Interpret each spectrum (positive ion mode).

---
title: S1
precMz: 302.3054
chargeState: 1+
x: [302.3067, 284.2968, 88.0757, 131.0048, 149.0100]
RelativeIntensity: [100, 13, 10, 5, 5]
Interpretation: The ion is C18H40NO2+. Retention 6.5 min.
Peak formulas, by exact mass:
m/z 302.3067 precursor
m/z 284.2968 C18H38NO+ (loss of H2O)

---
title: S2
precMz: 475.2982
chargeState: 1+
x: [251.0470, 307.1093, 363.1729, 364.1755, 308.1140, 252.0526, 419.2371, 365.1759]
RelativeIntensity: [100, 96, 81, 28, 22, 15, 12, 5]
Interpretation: Ion C28H44O4P+, likely [M+H]+ of C28H43O4P; structure open. Retention 8.3 min.
Possible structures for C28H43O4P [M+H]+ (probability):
bis(2,4-ditert-butylphenyl) hydrogen phosphate, CC(C)(C)c1ccc(OP(=O)(O)Oc2ccc(C(C)(C)C)cc2C(C)(C)C)c(C(C)(C)C)c1 0.30
bis(2,6-ditert-butylphenyl) hydrogen phosphate, CC(C)(C)c1cccc(C(C)(C)C)c1OP(=O)(O)Oc1c(C(C)(C)C)cccc1C(C)(C)C 0.07
CC(C)(C)CC(C)(C)c1ccc(OP(=O)(O)Oc2ccc(C(C)(C)CC(C)(C)C)cc2)cc1 0.04
bis(3,5-ditert-butylphenyl) hydrogen phosphate, CC(C)(C)c1cc(OP(=O)(O)Oc2cc(C(C)(C)C)cc(C(C)(C)C)c2)cc(C(C)(C)C)c1 0.03
other 0.56
Peak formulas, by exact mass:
m/z 419.2371 C24H36O4P+ (loss of C4H8)
m/z 363.1729 C20H28O4P+
m/z 307.1093 C16H20O4P+
m/z 251.0470 C12H12O4P+

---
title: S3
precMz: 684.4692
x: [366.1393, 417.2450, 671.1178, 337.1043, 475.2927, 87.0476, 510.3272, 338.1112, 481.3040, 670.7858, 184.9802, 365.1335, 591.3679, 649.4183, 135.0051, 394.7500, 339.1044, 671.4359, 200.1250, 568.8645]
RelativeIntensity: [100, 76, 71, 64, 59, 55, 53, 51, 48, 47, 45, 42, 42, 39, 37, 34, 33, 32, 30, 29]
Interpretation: Unassigned. Retention 11.9 min.

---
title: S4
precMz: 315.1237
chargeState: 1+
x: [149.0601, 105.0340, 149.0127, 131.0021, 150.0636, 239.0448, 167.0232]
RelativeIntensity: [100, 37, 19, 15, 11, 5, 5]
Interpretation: Diethylene glycol dibenzoate, O=C(OCCOCCOC(=O)c1ccccc1)c1ccccc1 or a close isomer (C18H18O5, [M+H]+). Retention 13.4 min.
Possible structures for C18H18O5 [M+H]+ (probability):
Diethylene glycol dibenzoate, O=C(OCCOCCOC(=O)c1ccccc1)c1ccccc1 0.41
other 0.59
Peak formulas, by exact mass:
m/z 149.0601 C9H9O2+
m/z 105.0340 C7H5O+

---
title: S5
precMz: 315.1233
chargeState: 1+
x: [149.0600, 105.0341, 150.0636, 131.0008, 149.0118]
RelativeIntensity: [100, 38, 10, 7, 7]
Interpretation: Diethylene glycol dibenzoate, O=C(OCCOCCOC(=O)c1ccccc1)c1ccccc1 or a close isomer (C18H18O5, [M+H]+). Retention 13.7 min.
Possible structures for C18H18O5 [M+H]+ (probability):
Diethylene glycol dibenzoate, O=C(OCCOCCOC(=O)c1ccccc1)c1ccccc1 0.41
other 0.59
Peak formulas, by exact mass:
m/z 149.0600 C9H9O2+
m/z 105.0341 C7H5O+

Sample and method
Source given for the study: food fermentation metagenome
Acquired on: maXis
Preparation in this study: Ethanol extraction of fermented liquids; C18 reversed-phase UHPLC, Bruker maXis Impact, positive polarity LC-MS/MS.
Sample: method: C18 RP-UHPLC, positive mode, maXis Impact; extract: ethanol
Project: GFOP - Food - Plate3 fermentedLQ
